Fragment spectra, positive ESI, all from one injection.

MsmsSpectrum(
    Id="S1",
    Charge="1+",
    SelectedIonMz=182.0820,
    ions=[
    (91.054,100,"C7H7+ benzyl/tropylium"),
    (92.057,6),
    (95.049,36,"C6H7O+ (C3H5NO2 lost)"),
    (107.049,18,"C7H7O+ hydroxybenzyl"),
    (118.065,6,"C8H8N+ (CH2O2 + H2O lost)"),
    (119.049,56,"C8H7O+ (CH5NO2 lost)"),
    (123.044,40,"C7H7O2+ (C2H5NO lost)"),
    (136.076,51,"C8H10NO+ tyrosine immonium"),
    (137.080,5),
    (147.044,6,"C9H7O2+ (H2O + NH3 lost)")
]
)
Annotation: Neutral formula C9H11NO3 ([M+H]+); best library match Tyrosine, SMILES NC(Cc1ccc(O)cc1)C(=O)O. Eluted at 54 s.

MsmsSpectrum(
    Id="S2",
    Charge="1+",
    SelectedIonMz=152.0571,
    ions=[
    (80.023,6),
    (102.953,7),
    (107.035,8,"C4H3N4+ (CH3NO lost)"),
    (110.034,38,"C4H4N3O+ (CH2N2 lost)"),
    (119.991,6),
    (122.925,11),
    (128.046,8),
    (135.030,100,"C5H3N4O+ (NH3 lost)"),
    (136.033,7),
    (152.058,25,"C5H6N5O+ precursor")
]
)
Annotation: Ion formula C5H6N5O+; adduct and structure open. Eluted at 62 s.

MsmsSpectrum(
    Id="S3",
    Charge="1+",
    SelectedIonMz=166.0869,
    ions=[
    (77.038,2),
    (79.053,3),
    (84.959,6),
    (91.053,9,"C7H7+ benzyl/tropylium"),
    (93.069,6,"C7H9+ (C2H3NO2 lost)"),
    (103.054,85,"C8H7+ (CH5NO2 lost)"),
    (104.058,5),
    (118.064,3),
    (120.081,100,"C8H10N+ phenylalanine immonium"),
    (121.084,12)
]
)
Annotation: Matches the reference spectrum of Phenylalanine. Formula C9H11NO2, ion [M+H]+, structure NC(Cc1ccccc1)C(=O)O. Eluted at 83 s.

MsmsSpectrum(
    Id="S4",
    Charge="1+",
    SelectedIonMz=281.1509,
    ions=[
    (91.054,23,"C7H7+"),
    (113.108,4),
    (119.049,25,"C8H7O+"),
    (121.062,5),
    (123.045,5),
    (136.076,100,"C8H10NO+"),
    (137.078,7),
    (165.052,4)
]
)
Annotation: Tentative: Tyrosyl-Valine (C14H20N2O4, [M+H]+), c1(CC(N)C(=O)NC(C(=O)O)C(C)C)ccc(O)cc1, or a close isomer. Eluted at 127 s.

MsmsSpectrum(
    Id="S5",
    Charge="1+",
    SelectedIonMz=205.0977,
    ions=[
    (115.054,20,"C9H7+ (C2H6N2O2 lost)"),
    (118.065,100,"C8H8N+ (C3H5NO2 lost)"),
    (130.065,13,"C9H8N+ indolylmethyl (quinolinium)"),
    (132.081,28,"C9H10N+ (C2H3NO2 lost)"),
    (142.065,21,"C10H8N+ (CH5NO2 lost)"),
    (143.074,41,"C10H9N+•"),
    (144.081,37,"C10H10N+ (CH3NO2 lost)"),
    (146.060,89,"C9H8NO+ (C2H5NO lost)"),
    (170.061,17,"C11H8NO+ (H2O + NH3 lost)"),
    (188.072,13)
]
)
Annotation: Neutral formula C11H12N2O2 ([M+H]+); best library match Tryptophan, SMILES NC(Cc1c[nH]c2ccccc12)C(=O)O. Eluted at 170 s.

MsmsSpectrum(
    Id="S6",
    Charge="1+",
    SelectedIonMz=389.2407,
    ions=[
    (86.096,38,"C5H12N+"),
    (87.055,2),
    (87.099,3),
    (128.107,6,"C7H14NO+"),
    (173.129,100,"C8H17N2O2+"),
    (174.132,7),
    (189.123,12,"C8H17N2O3+"),
    (199.180,4),
    (201.124,14,"C9H17N2O3+")
]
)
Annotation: C17H33N4O6+; most likely C17H32N4O6 as [M+H]+. No structure assigned. Likely class: Polypeptides. Eluted at 226 s.
Chance of each structure for C17H32N4O6 [M+H]+: CC(C)CC(NC(=O)C(N)CO)C(=O)NC(CC(C)C)C(=O)NCC(=O)O (in silico): 0.12 | CCC(C)C(NC(=O)C(N)CO)C(=O)NC(CC(C)C)C(=O)NCC(=O)O (in silico): 0.03 | none of these: 0.85

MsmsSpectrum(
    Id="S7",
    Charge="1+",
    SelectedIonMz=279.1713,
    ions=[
    (86.096,83,"C5H12N+"),
    (87.098,4),
    (103.054,12,"C8H7+"),
    (104.060,2),
    (110.072,2),
    (120.080,100,"C8H10N+"),
    (121.084,13),
    (166.087,7,"C9H12NO2+")
]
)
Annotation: C15H22N2O3, seen as [M+H]+. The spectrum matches H-Leu-Phe-OH, CC(C)CC(N)C(=O)NC(Cc1ccccc1)C(=O)O (MSI level 2). A positional isomer or stereoisomer could give the same spectrum. Eluted at 228 s.

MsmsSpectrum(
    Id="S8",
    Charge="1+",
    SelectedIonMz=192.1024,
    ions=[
    (106.065,9,"C7H8N+ (C4H6O2 lost)"),
    (107.049,9,"C7H7O+ (C4H7NO lost)"),
    (108.082,12),
    (134.060,42,"C8H8NO+ (C3H6O lost)"),
    (135.045,11,"C8H7O2+ (C3H7N lost)"),
    (149.085,12),
    (150.092,53,"C9H12NO+ (C2H2O lost)"),
    (164.071,13,"C9H10NO2+ (C2H4 lost)"),
    (181.074,18),
    (192.103,100,"C11H14NO2+ precursor")
]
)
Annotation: Ion formula C11H14NO2+; adduct and structure open. Eluted at 235 s.

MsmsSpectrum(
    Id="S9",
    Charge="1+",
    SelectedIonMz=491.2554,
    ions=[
    (104.052,18,"C4H10NS+"),
    (132.102,18,"C6H14NO2+"),
    (158.100,46,"C8H16NS+"),
    (197.129,29,"C10H17N2O2+"),
    (201.124,18,"C9H17N2O3+"),
    (203.122,100,"C9H19N2OS+"),
    (204.124,13),
    (229.119,17,"C10H17N2O4+"),
    (231.116,29),
    (243.135,68,"C14H17N3O+•")
]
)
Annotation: C21H39N4O7S+; most likely C21H38N4O7S as [M+H]+. No structure assigned. Likely class: Carboxylic acids and derivatives. Eluted at 238 s.

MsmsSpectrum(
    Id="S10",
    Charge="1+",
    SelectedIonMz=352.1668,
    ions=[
    (103.053,6,"C8H7+"),
    (120.081,100,"C8H10N+ phenylalanine immonium"),
    (121.086,6),
    (129.099,6),
    (130.063,9),
    (132.082,8),
    (146.060,24,"C9H8NO+"),
    (159.092,14,"C10H11N2+ tryptophan immonium"),
    (170.058,8),
    (188.071,78,"C11H10NO2+")
]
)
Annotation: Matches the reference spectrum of H-phe-trp-oh. Formula C20H21N3O3, ion [M+H]+, structure NC(Cc1ccccc1)C(=O)NC(Cc1c[nH]c2ccccc12)C(=O)O. Eluted at 247 s.

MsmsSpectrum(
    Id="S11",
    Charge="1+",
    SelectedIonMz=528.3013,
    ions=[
    (110.071,6),
    (138.021,18,"C3H8NO3S+"),
    (156.033,100,"C3H10NO4S+"),
    (157.038,9),
    (158.032,8),
    (337.254,6),
    (355.271,5),
    (510.288,20,"C27H44NO6S+ (H2O lost)"),
    (511.335,7)
]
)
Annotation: C27H46NO7S+; most likely C27H45NO7S as [M+H]+. No structure assigned. Eluted at 300 s.
Chance of each structure for C27H45NO7S [M+H]+: CC(CCC(=O)NC(CO)CS(=O)(=O)O)C1CCC2C3C(=O)CC4CC(O)CCC4(C)C3CCC12C (in silico): 0.20 | none of these: 0.80

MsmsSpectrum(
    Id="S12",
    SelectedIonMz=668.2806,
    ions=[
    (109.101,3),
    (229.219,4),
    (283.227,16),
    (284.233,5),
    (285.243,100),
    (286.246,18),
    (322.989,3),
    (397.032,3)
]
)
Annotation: Not annotated. Eluted at 341 s.

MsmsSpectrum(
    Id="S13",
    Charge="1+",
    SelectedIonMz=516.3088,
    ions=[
    (86.096,4),
    (104.106,19,"C5H14NO+"),
    (125.000,7,"C2H6O4P+"),
    (144.101,3),
    (156.032,3),
    (161.134,3),
    (184.074,100,"C5H15NO4P+"),
    (185.075,6),
    (498.298,5,"C26H45NO6P+ (H2O lost)"),
    (516.308,11,"C26H47NO7P+ precursor")
]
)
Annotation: Fragments are those of a lysophosphatidylcholine. Mass fits LPC 18:4, C26H46NO7P, as [M+H]+. Eluted at 351 s.

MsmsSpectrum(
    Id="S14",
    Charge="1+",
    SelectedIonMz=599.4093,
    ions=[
    (121.101,26,"C9H13+"),
    (145.102,27,"C11H13+"),
    (165.092,42,"C10H13O2+"),
    (167.107,26,"C10H15O2+"),
    (203.143,48,"C14H19O+"),
    (221.154,68,"C14H21O2+"),
    (233.155,52),
    (507.347,96,"C33H47O4+ (C7H8 lost)"),
    (508.351,34),
    (599.410,100,"C40H55O4+ precursor")
]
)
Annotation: Ion formula C40H55O4+; adduct and structure open. Likely class: Prenol lipids. Eluted at 357 s.

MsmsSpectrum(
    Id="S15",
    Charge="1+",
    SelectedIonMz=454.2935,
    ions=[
    (95.085,3),
    (98.983,4),
    (109.101,4),
    (155.011,5,"C3H8O5P+"),
    (239.236,3),
    (282.280,17,"C18H36NO+"),
    (283.282,4),
    (285.244,8,"C17H33O3+"),
    (313.274,100,"C19H37O3+"),
    (314.278,22)
]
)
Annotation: Lipid: LPE 16:0 (C21H44NO7P, [M+H]+). Eluted at 387 s.

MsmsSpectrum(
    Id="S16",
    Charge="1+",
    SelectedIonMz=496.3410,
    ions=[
    (86.096,5,"C5H12N+"),
    (104.107,24,"C5H14NO+"),
    (125.000,7,"C2H6O4P+"),
    (184.074,100,"C5H15NO4P+"),
    (185.077,6),
    (313.275,5,"C19H37O3+"),
    (478.330,4),
    (496.340,11,"C24H51NO7P+ precursor")
]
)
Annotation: LPC 16:0, C24H50NO7P, [M+H]+; lysophosphatidylcholine by its class-specific fragments. Eluted at 392 s.

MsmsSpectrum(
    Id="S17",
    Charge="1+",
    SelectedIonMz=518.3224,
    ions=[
    (86.096,4,"C5H12N+"),
    (104.107,26,"C5H14NO+"),
    (146.982,28,"C2H5NaO4P+"),
    (207.998,2),
    (313.276,22,"C22H35N+•"),
    (314.283,6,"C22H36N+"),
    (459.249,100,"C21H41NaO7P+ (C3H9N lost)"),
    (460.254,27),
    (461.258,4),
    (518.319,9,"C24H50NNaO7P+ precursor")
]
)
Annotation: C24H50NO7P, [M+Na]+: LPC 16:0 or an isomer (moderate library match). Eluted at 392 s.

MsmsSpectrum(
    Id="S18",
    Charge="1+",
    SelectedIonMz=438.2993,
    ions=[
    (84.080,4,"C5H10N+"),
    (98.983,3,"H4O4P+"),
    (155.010,6,"C3H8O5P+"),
    (266.286,100),
    (267.288,23),
    (284.296,24,"C18H38NO+"),
    (285.299,4),
    (364.262,4,"C18H39NO4P+ (C3H6O2 lost)"),
    (420.290,5),
    (438.300,8,"C21H45NO6P+ precursor")
]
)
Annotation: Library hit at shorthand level: LPE O-16:1 | C21H44NO6P | [M+H]+. Eluted at 397 s.

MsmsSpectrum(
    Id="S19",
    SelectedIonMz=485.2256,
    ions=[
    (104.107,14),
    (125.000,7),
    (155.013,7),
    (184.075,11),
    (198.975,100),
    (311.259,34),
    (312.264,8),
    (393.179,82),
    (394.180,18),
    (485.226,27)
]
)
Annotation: No annotation. Eluted at 405 s.

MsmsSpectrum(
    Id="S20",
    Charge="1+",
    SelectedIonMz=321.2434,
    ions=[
    (109.065,5,"C7H9O+"),
    (151.112,100,"C10H15O+"),
    (152.116,14),
    (165.131,3),
    (319.223,6),
    (321.243,12,"C20H33O3+ precursor")
]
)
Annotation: Ion formula C20H33O3+; adduct and structure open. Eluted at 406 s.

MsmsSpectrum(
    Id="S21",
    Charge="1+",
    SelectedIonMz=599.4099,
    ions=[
    (119.085,71,"C9H11+"),
    (133.101,64,"C10H13+"),
    (145.101,58,"C11H13+"),
    (157.101,69,"C12H13+"),
    (161.096,71,"C11H13O+"),
    (165.092,77,"C10H13O2+"),
    (171.117,59,"C13H15+"),
    (173.133,58,"C13H17+"),
    (209.133,71,"C16H17+"),
    (221.154,100,"C14H21O2+")
]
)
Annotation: Ion formula C40H55O4+; adduct and structure open. Eluted at 411 s.

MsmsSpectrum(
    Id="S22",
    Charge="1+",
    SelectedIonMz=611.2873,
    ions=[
    (465.231,7,"C34H29N2+"),
    (466.236,5,"C31H32NO3+"),
    (494.269,5,"C33H36NO3+"),
    (538.258,25,"C34H36NO5+ (CH3N3O lost)"),
    (539.260,8),
    (551.266,4,"C33H35N4O4+ (C2H4O2 lost)"),
    (565.281,6,"C34H37N4O4+ (CH2O2 lost)"),
    (567.297,27,"C34H39N4O4+ (CO2 lost)"),
    (568.301,13),
    (611.286,100,"C35H39N4O6+ precursor")
]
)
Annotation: C35H39N4O6+; most likely C35H38N4O6 as [M+H]+. No structure assigned. Eluted at 413 s.

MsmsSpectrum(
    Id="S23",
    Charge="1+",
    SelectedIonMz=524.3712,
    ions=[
    (86.096,6,"C5H12N+"),
    (104.107,23,"C5H14NO+"),
    (125.000,6,"C2H6O4P+"),
    (184.073,100,"C5H15NO4P+"),
    (185.077,7),
    (198.974,4),
    (341.306,15,"C21H41O3+"),
    (342.310,4),
    (506.361,3),
    (524.370,14,"C26H55NO7P+ precursor")
]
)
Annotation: [M+H]+ of LPC 18:0, C26H54NO7P (rule-based lipid annotation). Eluted at 429 s.

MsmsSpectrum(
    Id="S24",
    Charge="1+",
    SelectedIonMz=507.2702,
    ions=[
    (176.993,50,"C3H7NaO5P+"),
    (195.004,100,"C3H9NaO6P+"),
    (196.006,5),
    (269.040,16,"C6H15NaO8P+"),
    (313.275,82),
    (314.279,21),
    (415.223,17),
    (433.235,9,"C21H38O7P+ (CH7NaO2 lost)"),
    (489.259,7,"C22H43NaO8P+ (H2O lost)"),
    (507.269,83,"C22H45NaO9P+ precursor")
]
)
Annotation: Lipid LPG 16:0 (C22H45O9P, [M+Na]+); chains and positions are not fixed. Eluted at 441 s.

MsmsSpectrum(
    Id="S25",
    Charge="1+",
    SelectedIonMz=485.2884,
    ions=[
    (95.086,2),
    (98.984,7),
    (155.011,12,"C3H8O5P+"),
    (173.021,5,"C3H10O6P+"),
    (239.238,3,"C16H31O+"),
    (313.275,100,"C19H37O3+"),
    (314.278,22),
    (315.279,3)
]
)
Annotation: [M+H]+ of LPG 16:0, C22H45O9P; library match, given at the level the spectrum supports. Eluted at 441 s.

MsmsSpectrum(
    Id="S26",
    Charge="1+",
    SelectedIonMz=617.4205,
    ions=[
    (109.101,100,"C8H13+"),
    (119.085,18,"C9H11+"),
    (121.101,15,"C9H13+"),
    (135.081,27,"C9H11O+"),
    (145.102,17),
    (147.081,37,"C10H11O+"),
    (157.101,20,"C12H13+"),
    (159.081,19,"C11H11O+"),
    (161.096,21,"C11H13O+"),
    (167.107,22,"C10H15O2+")
]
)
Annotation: Ion formula C40H57O5+; adduct and structure open. Likely class: Prenol lipids. Eluted at 444 s.

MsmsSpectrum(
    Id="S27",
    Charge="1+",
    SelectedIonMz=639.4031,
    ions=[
    (313.273,2,"C19H37O3+"),
    (467.292,3),
    (485.303,11),
    (486.307,4),
    (547.338,5,"C33H48NaO5+ (C7H8 lost)"),
    (548.344,2),
    (603.384,2),
    (621.390,11,"C40H54NaO4+ (H2O lost)"),
    (622.392,6),
    (639.402,100,"C40H56NaO5+ precursor")
]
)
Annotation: C40H56NaO5+; most likely C40H56O5 as [M+Na]+. No structure assigned. Eluted at 445 s.
Chance of each structure for C40H56O5 [M+Na]+: Fucoxanthinol, CC(C=C=C1C(C)(C)CC(O)CC1(C)O)=CC=CC(C)=CC=CC=C(C)C=CC=C(C)C(=O)CC12OC1(C)CC(O)CC2(C)C: 0.29 | Allenicmytiloxanthin, CC(C=C=C1C(C)(C)CC(O)CC1(C)O)=CC=CC(C)=CC=CC=C(C)C=CC=C(C)C(O)=CC(=O)C1(C)CC(O)CC1(C)C: 0.03 | none of these: 0.68

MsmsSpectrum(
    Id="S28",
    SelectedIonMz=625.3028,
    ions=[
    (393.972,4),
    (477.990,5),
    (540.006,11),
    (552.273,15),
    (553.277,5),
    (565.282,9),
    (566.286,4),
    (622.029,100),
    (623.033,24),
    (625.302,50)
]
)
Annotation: Unknown. Eluted at 483 s.

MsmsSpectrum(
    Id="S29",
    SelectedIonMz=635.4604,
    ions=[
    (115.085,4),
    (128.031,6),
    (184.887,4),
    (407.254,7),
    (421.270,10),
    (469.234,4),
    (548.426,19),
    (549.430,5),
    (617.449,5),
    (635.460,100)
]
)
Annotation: Unassigned. Eluted at 575 s.

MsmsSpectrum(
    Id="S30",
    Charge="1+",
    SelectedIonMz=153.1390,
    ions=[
    (96.081,15,"C6H10N+ (C3H7N lost)"),
    (98.085,5),
    (111.093,6),
    (125.107,8,"C7H13N2+ (C2H4 lost)"),
    (135.030,5),
    (153.139,100,"C9H17N2+ precursor")
]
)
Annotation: Ion formula C9H17N2+; adduct and structure open. Eluted at 579 s.

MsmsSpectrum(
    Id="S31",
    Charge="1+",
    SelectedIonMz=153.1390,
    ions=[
    (96.080,3,"C6H10N+ (C3H7N lost)"),
    (98.085,2),
    (109.077,2),
    (111.091,5,"C6H11N2+ (C3H6 lost)"),
    (124.099,2),
    (125.107,11,"C7H13N2+ (C2H4 lost)"),
    (153.139,100,"C9H17N2+ precursor")
]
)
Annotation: Ion formula C9H17N2+; adduct and structure open. Eluted at 646 s.

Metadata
Organism or sample type: Kyphosus vaigiensis
Mass spectrometer: maXis
Preparation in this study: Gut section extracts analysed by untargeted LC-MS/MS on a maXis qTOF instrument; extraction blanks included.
Study design: Untargeted metabolomics of gut sections from Kyphosus fish fed monodiets of seaweeds (Sargassum, Gracilaria or a mixture) in captivity, compared with wild-caught fish. The design compares diets and gut sections.
Setting: farmed
Material: hindgut
Treatment: Sargassum diet
Data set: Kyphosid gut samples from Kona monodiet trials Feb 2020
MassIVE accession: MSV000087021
